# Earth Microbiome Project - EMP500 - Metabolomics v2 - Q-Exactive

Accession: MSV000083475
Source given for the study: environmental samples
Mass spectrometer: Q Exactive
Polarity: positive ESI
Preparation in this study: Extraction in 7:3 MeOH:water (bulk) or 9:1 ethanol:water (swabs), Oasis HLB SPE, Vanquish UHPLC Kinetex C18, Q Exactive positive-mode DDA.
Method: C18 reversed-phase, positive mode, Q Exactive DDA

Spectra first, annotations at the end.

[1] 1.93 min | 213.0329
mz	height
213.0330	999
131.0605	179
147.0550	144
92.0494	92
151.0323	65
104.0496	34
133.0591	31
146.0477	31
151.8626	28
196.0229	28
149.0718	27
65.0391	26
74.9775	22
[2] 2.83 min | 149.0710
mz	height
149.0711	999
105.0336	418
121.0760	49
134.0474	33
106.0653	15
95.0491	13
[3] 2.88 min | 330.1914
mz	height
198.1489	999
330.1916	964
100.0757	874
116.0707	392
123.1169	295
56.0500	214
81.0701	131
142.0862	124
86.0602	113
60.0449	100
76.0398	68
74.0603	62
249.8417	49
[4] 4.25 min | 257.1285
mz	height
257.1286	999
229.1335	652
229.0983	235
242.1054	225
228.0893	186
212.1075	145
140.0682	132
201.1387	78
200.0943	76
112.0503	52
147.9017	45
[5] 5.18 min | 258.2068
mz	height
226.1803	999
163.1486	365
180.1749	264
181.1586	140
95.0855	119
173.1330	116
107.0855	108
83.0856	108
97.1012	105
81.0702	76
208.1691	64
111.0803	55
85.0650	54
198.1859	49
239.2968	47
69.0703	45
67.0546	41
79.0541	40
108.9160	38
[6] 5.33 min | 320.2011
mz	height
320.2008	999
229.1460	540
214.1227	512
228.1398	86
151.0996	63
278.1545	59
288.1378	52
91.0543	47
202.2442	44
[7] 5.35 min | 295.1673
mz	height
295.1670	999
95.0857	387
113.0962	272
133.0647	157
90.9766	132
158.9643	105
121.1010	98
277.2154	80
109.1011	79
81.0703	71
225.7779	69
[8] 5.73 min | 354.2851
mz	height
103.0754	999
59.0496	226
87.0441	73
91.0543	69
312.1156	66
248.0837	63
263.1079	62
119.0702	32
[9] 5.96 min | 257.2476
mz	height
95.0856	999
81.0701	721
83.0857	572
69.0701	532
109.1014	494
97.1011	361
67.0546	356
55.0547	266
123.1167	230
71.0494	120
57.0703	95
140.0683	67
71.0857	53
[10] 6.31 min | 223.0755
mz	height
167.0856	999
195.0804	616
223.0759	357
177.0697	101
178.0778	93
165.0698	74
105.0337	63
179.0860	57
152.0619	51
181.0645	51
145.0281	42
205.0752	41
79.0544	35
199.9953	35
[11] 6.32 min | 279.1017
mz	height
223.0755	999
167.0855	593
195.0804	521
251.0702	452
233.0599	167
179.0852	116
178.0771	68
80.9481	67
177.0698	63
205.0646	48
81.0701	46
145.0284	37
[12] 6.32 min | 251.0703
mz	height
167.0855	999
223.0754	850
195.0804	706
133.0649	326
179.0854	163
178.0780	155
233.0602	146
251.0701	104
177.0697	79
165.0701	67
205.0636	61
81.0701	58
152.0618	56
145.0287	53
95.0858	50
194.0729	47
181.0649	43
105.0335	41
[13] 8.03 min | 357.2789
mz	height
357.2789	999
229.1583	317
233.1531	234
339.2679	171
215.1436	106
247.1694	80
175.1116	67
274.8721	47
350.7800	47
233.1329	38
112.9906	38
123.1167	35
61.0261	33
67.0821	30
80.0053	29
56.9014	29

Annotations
1 (213.0329): Ion C8H9N2O3S+, likely [M+H]+ of C8H8N2O3S; structure open.
Ranked candidates for C8H8N2O3S [M+H]+: 7% 1-methylbenzimidazole-2-sulfonic acid, Cn1c(S(=O)(=O)O)nc2ccccc21; 6% 6-methyl-1H-benzimidazole-2-sulfonic acid, Cc1ccc2nc(S(=O)(=O)O)[nH]c2c1; 87% other
Assigned peaks: 65.0391: C5H5+; 92.0494: C6H6N+; 104.0496: C7H6N+; 131.0605: C8H7N2+ (loss of H2O3S); 146.0477: C8H6N2O+•; 147.0550: C8H7N2O+ (loss of H2O2S); 149.0718: C8H9N2O+ (loss of O2S); 151.0323: C7H7N2S+ (loss of CH2O3); 213.0330: precursor
2 (149.0710): Ion C8H9N2O+, likely [M+H]+ of C8H8N2O; structure open.
Ranked candidates for C8H8N2O [M+H]+: 28% 5-methyl-1,3-dihydrobenzimidazol-2-one, Cc1ccc2[nH]c(=O)[nH]c2c1; 5% 4-methyl-1,3-dihydrobenzimidazol-2-one, Cc1cccc2[nH]c(=O)[nH]c12; 67% other
Assigned peaks: 105.0336: C7H5O+ (loss of CH4N2); 121.0760: C7H9N2+ (loss of CO); 149.0711: precursor
3 (330.1914): The ion is C16H28NO6+.
Assigned peaks: 56.0500: C3H6N+; 60.0449: C2H6NO+; 74.0603: C3H8NO+; 76.0398: C2H6NO2+; 81.0701: C6H9+; 86.0602: C4H8NO+; 100.0757: C5H10NO+; 116.0707: C5H10NO2+; 123.1169: C9H15+; 142.0862: C7H12NO2+; 198.1489: C11H20NO2+; 330.1916: precursor
4 (257.1285): The ion is C15H17N2O2+.
Assigned peaks: 200.0943: C12H12N2O+•; 201.1387: C13H17N2+ (loss of C2O2); 212.1075: C14H14NO+ (loss of CH3NO); 228.0893: C13H12N2O2+•; 229.1335: C14H17N2O+ (loss of CO); 242.1054: C14H14N2O2+•; 257.1286: precursor
5 (258.2068): Ion C14H28NO3+, likely [M+H]+ of C14H27NO3; structure open. Likely class: Fatty Acyls.
Ranked candidates for C14H27NO3 [M+H]+: 9% COC(=O)CCCCCCCCCCCC(N)=O (in silico); 3% 14-amino-14-oxotetradecanoic acid, NC(=O)CCCCCCCCCCCCC(=O)O (in silico); 88% other
Assigned peaks: 67.0546: C5H7+; 69.0703: C5H9+; 79.0541: C6H7+; 81.0702: C6H9+; 83.0856: C6H11+; 85.0650: C5H9O+; 95.0855: C7H11+; 97.1012: C7H13+; 107.0855: C8H11+; 111.0803: C7H11O+; 163.1486: C12H19+ (loss of C2H9NO3); 173.1330: C13H17+ (loss of CH11NO3); 180.1749: C12H22N+ (loss of C2H6O3); 181.1586: C12H21O+ (loss of C2H7NO2); 198.1859: C12H24NO+ (loss of C2H4O2); 208.1691: C13H22NO+ (loss of CH6O2); 226.1803: C13H24NO2+ (loss of CH4O)
6 (320.2011): Ion C22H26NO+, likely [M+H]+ of C22H25NO; structure open.
Assigned peaks: 91.0543: C7H7+; 151.0996: C9H13NO+•; 214.1227: C14H16NO+; 229.1460: C15H19NO+•; 278.1545: C19H20NO+ (loss of C3H6); 320.2008: precursor
7 (295.1673): The ion is C18H24NaO2+. Another ion of the same compound would help confirm this.
Assigned peaks: 81.0703: C6H9+; 95.0857: C7H11+; 109.1011: C8H13+; 113.0962: C7H13O+; 121.1010: C9H13+; 133.0647: C9H9O+; 295.1670: precursor
8 (354.2851): Ion C17H40NO6+, likely [M+NH4]+ of C17H36O6; structure open. Likely class: Organooxygen compounds.
Ranked candidates for C17H36O6 [M+NH4]+: 42% CCCCOCCOCCOCOCCOCCOCCCC; 58% other
Assigned peaks: 59.0496: C3H7O+; 87.0441: C4H7O2+; 91.0543: C7H7+; 103.0754: C5H11O2+
9 (257.2476): The ion is C16H33O2+. Likely class: Fatty Acyls.
Ranked candidates for C16H32O2 [M+H]+: 9% 16-hydroxyhexadecan-2-one, CC(=O)CCCCCCCCCCCCCCO; 8% OCCCCCCC=CCCCCCCCCO (in silico); 83% other
Assigned peaks: 55.0547: C4H7+; 57.0703: C4H9+; 67.0546: C5H7+; 69.0701: C5H9+; 71.0494: C4H7O+; 71.0857: C5H11+; 81.0701: C6H9+; 83.0857: C6H11+; 95.0856: C7H11+; 97.1011: C7H13+; 109.1014: C8H13+; 123.1167: C9H15+
10 (223.0755): The ion is C15H11O2+.
Assigned peaks: 105.0337: C7H5O+; 145.0281: C9H5O2+ (loss of C6H6); 165.0698: C13H9+ (loss of C2H2O2); 167.0856: C13H11+ (loss of C2O2); 177.0697: C14H9+ (loss of CH2O2); 179.0860: C14H11+ (loss of CO2); 181.0645: C13H9O+ (loss of C2H2O); 195.0804: C14H11O+ (loss of CO); 223.0759: precursor
11 (279.1017): The ion is C18H15O3+.
Assigned peaks: 81.0701: C6H9+; 167.0855: C13H11+; 177.0698: C14H9+; 179.0852: C14H11+; 195.0804: C14H11O+ (loss of C4H4O2); 205.0646: C15H9O+ (loss of C3H6O2); 223.0755: C15H11O2+ (loss of C3H4O); 233.0599: C16H9O2+ (loss of C2H6O); 251.0702: C16H11O3+ (loss of C2H4)
12 (251.0703): The ion is C16H11O3+.
Assigned peaks: 105.0335: C7H5O+; 145.0287: C9H5O2+; 165.0701: C13H9+ (loss of C3H2O3); 167.0855: C13H11+ (loss of C3O3); 177.0697: C14H9+ (loss of C2H2O3); 178.0780: C14H10+•; 179.0854: C14H11+ (loss of C2O3); 181.0649: C13H9O+ (loss of C3H2O2); 195.0804: C14H11O+ (loss of C2O2); 223.0754: C15H11O2+ (loss of CO); 233.0602: C16H9O2+ (loss of H2O); 251.0701: precursor
13 (357.2789): The ion is C24H37O2+.
Assigned peaks: 123.1167: C9H15+; 175.1116: C12H15O+; 215.1436: C15H19O+; 229.1583: C16H21O+; 233.1531: C15H21O2+; 247.1694: C16H23O2+; 339.2679: C24H35O+ (loss of H2O); 357.2789: precursor
